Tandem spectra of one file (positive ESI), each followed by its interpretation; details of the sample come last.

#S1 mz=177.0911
strong (>30%): 177.091 [precursor]
medium (5-30%): 93.070 [C7H9+ loss of C4H4O2] 121.065 [C8H9O+ loss of C3H4O] 131.086 [C10H11+ loss of CH2O2] 135.081 [C9H11O+ loss of C2H2O] 149.060 [C9H9O2+ loss of C2H4] 149.096 [C10H13O+ loss of CO] 159.081 [C11H11O+ loss of H2O]
weak (<5%): 91.055 [C7H7+ loss of C4H6O2] 105.070 [C8H9+ loss of C3H4O2] 107.086 [C8H11+ loss of C3H2O2] 117.070 [C9H9+ loss of C2H4O2] 121.029 [C7H5O2+ loss of C4H8] 121.102 [C9H13+ loss of C2O2] 131.049 [C9H7O+ loss of C2H6O] 133.101 [C10H13+ loss of CO2] 135.044 [C8H7O2+ loss of C3H6] 159.044
Assignment: The ion is C11H13O2+. RT 355 s.

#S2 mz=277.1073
strong (>30%): 277.107 [precursor]
medium (5-30%): 185.096 [C13H13O+ loss of C2H4O4] 189.091 [C12H13O2+ loss of C3H4O3] 203.071 [C12H11O3+ loss of C3H6O2] 203.107 [C13H15O2+ loss of C2H2O3] 213.091 [C14H13O2+ loss of CH2O2 + H2O] 217.050 [C12H9O4+ loss of C3H8O] 217.086 [C13H13O3+ loss of C2H4O2] 231.066 [C13H11O4+ loss of C2H6O] 231.102 [C14H15O3+ loss of CH2O2] 259.060 259.097 [C15H15O4+ loss of H2O]
weak (<5%): 161.096 [C11H13O+] 175.075 [C11H11O2+] 175.112 [C12H15O+] 231.138 249.077 [C13H13O5+ loss of C2H4] 249.112 [C14H17O4+ loss of CO]
Assignment: The ion is C15H17O5+. RT 362 s.

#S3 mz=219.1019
strong (>30%): 219.102 [precursor]
medium (5-30%): 131.086 [C10H11+ loss of C3H4O3] 145.101 [C11H13+ loss of C2H2O3] 147.055 159.081 [C11H11O+ loss of C2H4O2] 163.076 [C10H11O2+ loss of C3H4O] 173.060 [C11H9O2+ loss of C2H6O] 173.096 [C12H13O+ loss of CH2O2] 177.091 [C11H13O2+ loss of C2H2O] 191.071 [C11H11O3+ loss of C2H4] 191.107 [C12H15O2+ loss of CO] 201.055 201.091 [C13H13O2+ loss of H2O]
weak (<5%): 145.065 [C10H9O+ loss of C3H6O2] 149.096 [C10H13O+ loss of C3H2O2] 159.117 175.076 [C11H11O2+ loss of C2H4O] 175.112 [C12H15O+ loss of CO2]
Assignment: The ion is C13H15O3+. RT 363 s.

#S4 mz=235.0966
strong (>30%): 235.096 [precursor]
medium (5-30%): 147.081 [C10H11O+ loss of C3H4O3] 161.060 [C10H9O2+ loss of C3H6O2] 161.096 [C11H13O+ loss of C2H2O3] 175.076 [C11H11O2+ loss of C2H4O2] 175.112 179.107 [C11H15O2+ loss of C2O2] 189.055 [C11H9O3+ loss of C2H6O] 189.091 [C12H13O2+ loss of CH2O2] 193.086 [C11H13O3+ loss of C2H2O] 207.066 [C11H11O4+ loss of C2H4] 207.102 [C12H15O3+ loss of CO] 217.049 217.086 [C13H13O3+ loss of H2O]
weak (<5%): 119.086 [C9H11+] 189.102 189.128 217.122
Assignment: The ion is C13H15O4+. RT 352 s.

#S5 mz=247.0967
strong (>30%): 247.096 [precursor]
medium (5-30%): 159.081 [C11H11O+ loss of C3H4O3] 173.060 [C11H9O2+ loss of C3H6O2] 173.096 [C12H13O+ loss of C2H2O3] 187.076 [C12H11O2+ loss of C2H4O2] 187.112 191.070 [C11H11O3+ loss of C3H4O] 201.055 [C12H9O3+ loss of C2H6O] 201.091 [C13H13O2+ loss of CH2O2] 201.128 205.086 [C12H13O3+ loss of C2H2O] 219.066 [C12H11O4+ loss of C2H4] 219.102 [C13H15O3+ loss of CO] 229.050 229.086 [C14H13O3+ loss of H2O]
weak (<5%): 145.065 [C10H9O+] 145.101 [C11H13+] 229.122
Assignment: The ion is C14H15O4+. RT 342 s.

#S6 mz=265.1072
strong (>30%): 265.107 [precursor]
medium (5-30%): 159.081 [C11H11O+] 173.096 [C12H13O+ loss of C2H4O4] 177.091 [C11H13O2+ loss of C3H4O3] 191.070 [C11H11O3+ loss of C3H6O2] 191.107 [C12H15O2+ loss of C2H2O3] 201.091 [C13H13O2+ loss of CH2O2 + H2O] 205.086 [C12H13O3+ loss of C2H4O2] 219.066 [C12H11O4+ loss of C2H6O] 219.102 [C13H15O3+ loss of CH2O2] 237.055 237.091 247.060 247.097 [C14H15O4+ loss of H2O] 247.109
weak (<5%): 163.075 [C10H11O2+] 175.076 [C11H11O2+ loss of C3H6O3] 205.050 [C11H9O4+ loss of C3H8O]
Assignment: The ion is C14H17O5+. RT 347 s.

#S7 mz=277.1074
strong (>30%): 277.107 [precursor]
medium (5-30%): 175.076 [C11H11O2+] 185.097 [C13H13O+ loss of C2H4O4] 189.055 [C11H9O3+ loss of C4H8O2] 189.091 [C12H13O2+ loss of C3H4O3] 203.070 203.107 [C13H15O2+ loss of C2H2O3] 213.091 [C14H13O2+ loss of CH2O2 + H2O] 217.050 [C12H9O4+ loss of C3H8O] 217.086 [C13H13O3+ loss of C2H4O2] 231.029 231.065 [C13H11O4+ loss of C2H6O] 231.102 [C14H15O3+ loss of CH2O2] 231.114 249.112 [C14H17O4+ loss of CO] 259.024 259.059 259.097 [C15H15O4+ loss of H2O]
Assignment: The ion is C15H17O5+. RT 344 s.

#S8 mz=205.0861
strong (>30%): 205.086 [precursor]
medium (5-30%): 131.086 [C10H11+ loss of C2H2O3] 145.101 159.081 [C11H11O+ loss of CH2O2] 159.117 163.075 [C10H11O2+ loss of C2H2O] 177.055 [C10H9O3+ loss of C2H4] 177.091 [C11H13O2+ loss of CO] 187.075 [C12H11O2+ loss of H2O]
weak (<5%): 105.070 [C8H9+] 135.081 [C9H11O+ loss of C3H2O2] 145.065 [C10H9O+ loss of C2H4O2] 149.060 [C9H9O2+ loss of C3H4O] 149.096 [C10H13O+ loss of C2O2] 159.044 [C10H7O2+ loss of C2H6O] 161.096 [C11H13O+ loss of CO2] 187.039 187.112
Assignment: The ion is C12H13O3+. RT 353 s.

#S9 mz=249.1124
strong (>30%): 249.112 [precursor]
medium (5-30%): 147.081 [C10H11O+] 161.060 [C10H9O2+ loss of C4H8O2] 161.096 [C11H13O+ loss of C3H4O3] 175.076 [C11H11O2+ loss of C3H6O2] 175.112 [C12H15O+ loss of C2H2O3] 185.096 [C13H13O+ loss of CH2O2 + H2O] 189.055 [C11H9O3+ loss of C3H8O] 189.091 [C12H13O2+ loss of C2H4O2] 203.070 [C12H11O3+ loss of C2H6O] 203.107 [C13H15O2+ loss of CH2O2] 207.102 [C12H15O3+ loss of C2H2O] 221.081 [C12H13O4+ loss of C2H4] 221.117 [C13H17O3+ loss of CO] 231.065 231.102 [C14H15O3+ loss of H2O]
weak (<5%): 157.102 [C12H13+ loss of C2H4O4] 231.077
Assignment: The ion is C14H17O4+. RT 366 s.

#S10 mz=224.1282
strong (>30%): 224.128 [precursor]
medium (5-30%): 93.070 [C7H9+] 121.065 [C8H9O+] 165.055 [C9H9O3+ loss of C3H9N] 206.081
weak (<5%): 58.066 [C3H8N+] 60.081 [C3H10N+] 79.055 [C6H7+] 124.076 [C7H10NO+] 150.091 [C9H12NO+ loss of C3H6O2] 164.071 [C9H10NO2+ loss of C3H8O] 164.107 [C10H14NO+ loss of C2H4O2] 178.050 178.086 [C10H12NO2+ loss of C2H6O] 178.095 178.123 [C11H16NO+ loss of CH2O2] 196.097 [C10H14NO3+ loss of C2H4] 206.118 [C12H16NO2+ loss of H2O]
Assignment: The ion is C12H18NO3+. RT 338 s.

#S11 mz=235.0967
strong (>30%): 235.096 [precursor]
medium (5-30%): 147.081 [C10H11O+ loss of C3H4O3] 161.060 [C10H9O2+ loss of C3H6O2] 161.096 [C11H13O+ loss of C2H2O3] 175.075 [C11H11O2+ loss of C2H4O2] 179.107 [C11H15O2+ loss of C2O2] 189.055 [C11H9O3+ loss of C2H6O] 189.091 [C12H13O2+ loss of CH2O2] 193.086 [C11H13O3+ loss of C2H2O] 207.065 [C11H11O4+ loss of C2H4] 207.102 [C12H15O3+ loss of CO] 217.050 217.086 [C13H13O3+ loss of H2O]
weak (<5%): 133.101 [C10H13+] 145.101 [C11H13+ loss of C2H2O4] 165.091 [C10H13O2+ loss of C3H2O2] 175.112 189.128
Assignment: The ion is C13H15O4+. RT 344 s.

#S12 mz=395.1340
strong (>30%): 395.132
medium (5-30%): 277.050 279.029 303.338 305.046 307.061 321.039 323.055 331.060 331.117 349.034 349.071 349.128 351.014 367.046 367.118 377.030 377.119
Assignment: No confident match or formula. RT 367 s.

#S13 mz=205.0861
strong (>30%): 205.086 [precursor]
medium (5-30%): 131.086 [C10H11+ loss of C2H2O3] 145.101 159.081 [C11H11O+ loss of CH2O2] 159.117 163.075 [C10H11O2+ loss of C2H2O] 177.055 [C10H9O3+ loss of C2H4] 177.091 [C11H13O2+ loss of CO] 187.075 [C12H11O2+ loss of H2O]
weak (<5%): 105.070 [C8H9+] 133.101 [C10H13+ loss of C2O3] 135.081 [C9H11O+ loss of C3H2O2] 145.065 [C10H9O+ loss of C2H4O2] 149.060 [C9H9O2+ loss of C3H4O] 149.096 [C10H13O+ loss of C2O2] 161.096 [C11H13O+ loss of CO2] 187.039 187.112
Assignment: The ion is C12H13O3+. Possibly formed in the source. RT 341 s.

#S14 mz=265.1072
strong (>30%): 265.107 [precursor]
medium (5-30%): 159.081 [C11H11O+] 173.096 [C12H13O+ loss of C2H4O4] 175.076 [C11H11O2+ loss of C3H6O3] 177.055 [C10H9O3+ loss of C4H8O2] 177.091 [C11H13O2+ loss of C3H4O3] 191.071 [C11H11O3+ loss of C3H6O2] 191.107 [C12H15O2+ loss of C2H2O3] 201.091 [C13H13O2+ loss of CH2O2 + H2O] 205.050 [C11H9O4+ loss of C3H8O] 205.087 [C12H13O3+ loss of C2H4O2] 219.066 [C12H11O4+ loss of C2H6O] 219.102 [C13H15O3+ loss of CH2O2] 237.055 237.091 247.060 247.097 [C14H15O4+ loss of H2O] 247.109
Assignment: The ion is C14H17O5+. RT 340 s.

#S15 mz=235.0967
strong (>30%): 235.097 [precursor]
medium (5-30%): 147.081 [C10H11O+ loss of C3H4O3] 161.060 [C10H9O2+ loss of C3H6O2] 161.096 [C11H13O+ loss of C2H2O3] 175.076 [C11H11O2+ loss of C2H4O2] 175.112 189.055 [C11H9O3+ loss of C2H6O] 189.091 [C12H13O2+ loss of CH2O2] 193.086 [C11H13O3+ loss of C2H2O] 207.066 [C11H11O4+ loss of C2H4] 207.102 [C12H15O3+ loss of CO] 217.050 217.086 [C13H13O3+ loss of H2O] 217.123
weak (<5%): 119.086 [C9H11+] 145.101 [C11H13+ loss of C2H2O4] 179.107 [C11H15O2+ loss of C2O2] 189.127
Assignment: The ion is C13H15O4+. RT 359 s.

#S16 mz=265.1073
strong (>30%): 265.107 [precursor]
medium (5-30%): 159.081 [C11H11O+] 173.096 [C12H13O+ loss of C2H4O4] 177.091 [C11H13O2+ loss of C3H4O3] 191.071 [C11H11O3+ loss of C3H6O2] 191.107 [C12H15O2+ loss of C2H2O3] 201.091 [C13H13O2+ loss of CH2O2 + H2O] 205.086 [C12H13O3+ loss of C2H4O2] 219.066 [C12H11O4+ loss of C2H6O] 219.102 [C13H15O3+ loss of CH2O2] 237.055 237.091 237.128 247.060 247.097 [C14H15O4+ loss of H2O]
weak (<5%): 177.055 [C10H9O3+ loss of C4H8O2] 205.050 [C11H9O4+ loss of C3H8O] 209.097
Assignment: The ion is C14H17O5+. RT 360 s.

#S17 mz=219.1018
strong (>30%): 219.102 [precursor]
medium (5-30%): 145.101 [C11H13+ loss of C2H2O3] 149.096 [C10H13O+ loss of C3H2O2] 159.081 [C11H11O+ loss of C2H4O2] 173.060 [C11H9O2+ loss of C2H6O] 173.096 [C12H13O+ loss of CH2O2] 177.091 [C11H13O2+ loss of C2H2O] 191.070 [C11H11O3+ loss of C2H4] 191.107 [C12H15O2+ loss of CO] 201.055 201.091 [C13H13O2+ loss of H2O]
weak (<5%): 131.086 [C10H11+ loss of C3H4O3] 145.065 [C10H9O+ loss of C3H6O2] 147.081 [C10H11O+ loss of C3H4O2] 159.117 163.076 [C10H11O2+ loss of C3H4O] 177.055 [C10H9O3+ loss of C3H6] 191.034
Assignment: The ion is C13H15O3+. RT 354 s.

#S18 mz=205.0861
strong (>30%): 205.086 [precursor]
medium (5-30%): 131.086 [C10H11+ loss of C2H2O3] 135.081 [C9H11O+ loss of C3H2O2] 145.065 [C10H9O+ loss of C2H4O2] 145.101 149.096 [C10H13O+ loss of C2O2] 159.081 [C11H11O+ loss of CH2O2] 159.117 161.096 [C11H13O+ loss of CO2] 163.075 [C10H11O2+ loss of C2H2O] 177.055 [C10H9O3+ loss of C2H4] 177.091 [C11H13O2+ loss of CO] 187.075 [C12H11O2+ loss of H2O] 187.112
weak (<5%): 105.070 [C8H9+] 149.060 [C9H9O2+ loss of C3H4O] 177.127 187.039
Assignment: The ion is C12H13O3+. RT 360 s.

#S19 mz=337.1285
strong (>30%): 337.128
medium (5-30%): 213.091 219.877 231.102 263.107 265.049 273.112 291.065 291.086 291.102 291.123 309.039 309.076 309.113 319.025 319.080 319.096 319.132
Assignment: Unknown. RT 347 s.

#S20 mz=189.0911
strong (>30%): 189.091 [precursor]
medium (5-30%): 105.070 [C8H9+ loss of C4H4O2] 133.101 [C10H13+ loss of C2O2] 143.086 [C11H11+ loss of CH2O2] 147.081 [C10H11O+ loss of C2H2O] 161.060 [C10H9O2+ loss of C2H4] 161.096 [C11H13O+ loss of CO] 171.081 [C12H11O+ loss of H2O]
weak (<5%): 91.055 [C7H7+ loss of C5H6O2] 117.070 [C9H9+ loss of C3H4O2] 119.086 [C9H11+ loss of C3H2O2] 128.062 133.065 [C9H9O+ loss of C3H4O] 145.065 [C10H9O+ loss of C2H4O] 145.101 [C11H13+ loss of CO2] 147.044 [C9H7O2+ loss of C3H6] 171.044 174.068 [C11H10O2+•]
Assignment: The ion is C12H13O2+. RT 335 s.

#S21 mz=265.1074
strong (>30%): 265.107 [precursor]
medium (5-30%): 159.081 [C11H11O+] 173.096 [C12H13O+ loss of C2H4O4] 177.091 [C11H13O2+ loss of C3H4O3] 191.071 [C11H11O3+ loss of C3H6O2] 191.107 [C12H15O2+ loss of C2H2O3] 201.091 [C13H13O2+ loss of CH2O2 + H2O] 205.086 [C12H13O3+ loss of C2H4O2] 219.066 [C12H11O4+ loss of C2H6O] 219.102 [C13H15O3+ loss of CH2O2] 237.091 247.097 [C14H15O4+ loss of H2O] 247.109
weak (<5%): 161.096 [C11H13O+] 205.098 237.055 237.128 247.060
Assignment: The ion is C14H17O5+. RT 367 s.

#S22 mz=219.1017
strong (>30%): 219.102 [precursor]
medium (5-30%): 145.065 [C10H9O+ loss of C3H6O2] 145.101 [C11H13+ loss of C2H2O3] 159.081 [C11H11O+ loss of C2H4O2] 163.075 [C10H11O2+ loss of C3H4O] 173.060 [C11H9O2+ loss of C2H6O] 173.096 [C12H13O+ loss of CH2O2] 177.055 [C10H9O3+ loss of C3H6] 177.091 [C11H13O2+ loss of C2H2O] 191.070 [C11H11O3+ loss of C2H4] 191.107 [C12H15O2+ loss of CO] 201.055 201.091 [C13H13O2+ loss of H2O]
weak (<5%): 131.086 [C10H11+ loss of C3H4O3] 147.081 [C10H11O+ loss of C3H4O2] 149.096 [C10H13O+ loss of C3H2O2] 175.112 [C12H15O+ loss of CO2] 191.034
Assignment: The ion is C13H15O3+. RT 348 s.

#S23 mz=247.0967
strong (>30%): 247.096 [precursor]
medium (5-30%): 159.081 [C11H11O+ loss of C3H4O3] 173.060 [C11H9O2+ loss of C3H6O2] 173.096 [C12H13O+ loss of C2H2O3] 187.075 [C12H11O2+ loss of C2H4O2] 201.055 [C12H9O3+ loss of C2H6O] 201.091 [C13H13O2+ loss of CH2O2] 201.127 205.086 [C12H13O3+ loss of C2H2O] 219.029 219.066 [C12H11O4+ loss of C2H4] 219.102 [C13H15O3+ loss of CO] 229.050 229.086 [C14H13O3+ loss of H2O]
weak (<5%): 145.101 [C11H13+] 177.091 [C11H13O2+ loss of C3H2O2] 191.071 [C11H11O3+ loss of C3H4O] 205.050 [C11H9O4+ loss of C3H6]
Assignment: The ion is C14H15O4+. RT 335 s.

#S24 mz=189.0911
strong (>30%): 189.091 [precursor]
medium (5-30%): 105.070 [C8H9+ loss of C4H4O2] 133.101 [C10H13+ loss of C2O2] 143.086 [C11H11+ loss of CH2O2] 147.081 [C10H11O+ loss of C2H2O] 161.060 [C10H9O2+ loss of C2H4] 161.096 [C11H13O+ loss of CO] 171.081 [C12H11O+ loss of H2O]
weak (<5%): 91.055 [C7H7+ loss of C5H6O2] 117.070 [C9H9+ loss of C3H4O2] 119.086 [C9H11+ loss of C3H2O2] 133.065 [C9H9O+ loss of C3H4O] 145.065 [C10H9O+ loss of C2H4O] 145.101 [C11H13+ loss of CO2] 161.133 171.044 171.117 174.068 [C11H10O2+•]
Assignment: The ion is C12H13O2+. RT 365 s.

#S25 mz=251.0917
strong (>30%): 251.091 [precursor]
medium (5-30%): 159.081 [C11H11O+ loss of C2H4O4] 161.096 [C11H13O+ loss of C2H2O4] 163.075 [C10H11O2+ loss of C3H4O3] 177.055 [C10H9O3+ loss of C3H6O2] 177.091 [C11H13O2+ loss of C2H2O3] 187.075 [C12H11O2+ loss of CH2O2 + H2O] 191.071 [C11H11O3+ loss of C2H4O2] 205.050 [C11H9O4+ loss of C2H6O] 205.086 [C12H13O3+ loss of CH2O2] 223.076 223.097 [C12H15O4+ loss of CO] 223.112 233.046 233.081 [C13H13O4+ loss of H2O] 233.117
weak (<5%): 149.096 [C10H13O+] 209.081 [C11H13O4+ loss of C2H2O]
Assignment: The ion is C13H15O5+. RT 336 s.

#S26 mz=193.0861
strong (>30%): 193.086 [precursor]
medium (5-30%): 119.086 [C9H11+ loss of C2H2O3] 147.081 [C10H11O+ loss of CH2O2] 165.091 [C10H13O2+ loss of CO] 175.075 [C11H11O2+ loss of H2O]
weak (<5%): 105.070 [C8H9+ loss of C3H4O3] 123.081 [C8H11O+ loss of C3H2O2] 133.065 [C9H9O+ loss of C2H4O2] 133.101 137.060 [C8H9O2+ loss of C3H4O] 137.096 [C9H13O+ loss of C2O2] 147.044 [C9H7O2+ loss of C2H6O] 147.117 149.096 [C10H13O+ loss of CO2] 151.075 [C9H11O2+ loss of C2H2O] 165.055 [C9H9O3+ loss of C2H4] 175.039 175.112
Assignment: The ion is C11H13O3+. RT 344 s.

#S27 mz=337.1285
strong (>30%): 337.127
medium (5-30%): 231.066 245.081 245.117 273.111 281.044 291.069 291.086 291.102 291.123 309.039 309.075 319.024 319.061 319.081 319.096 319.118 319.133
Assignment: No annotation. RT 357 s.

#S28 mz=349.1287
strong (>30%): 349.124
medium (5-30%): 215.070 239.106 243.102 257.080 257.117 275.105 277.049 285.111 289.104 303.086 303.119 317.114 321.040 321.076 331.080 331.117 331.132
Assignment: No annotation. RT 356 s.

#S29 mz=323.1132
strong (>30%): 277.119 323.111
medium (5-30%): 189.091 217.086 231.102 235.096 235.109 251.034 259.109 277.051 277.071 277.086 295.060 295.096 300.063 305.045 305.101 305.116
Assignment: Not annotated. RT 358 s.

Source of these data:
Acquired on: Orbitrap QExactive HF
Preparation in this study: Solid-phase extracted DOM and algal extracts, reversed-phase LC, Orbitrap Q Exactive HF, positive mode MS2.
Sample: run type: standard; material: Suwannee River NOM reference standard
Study: DOM Interlab-LCMS 2021 - lab15
Accession: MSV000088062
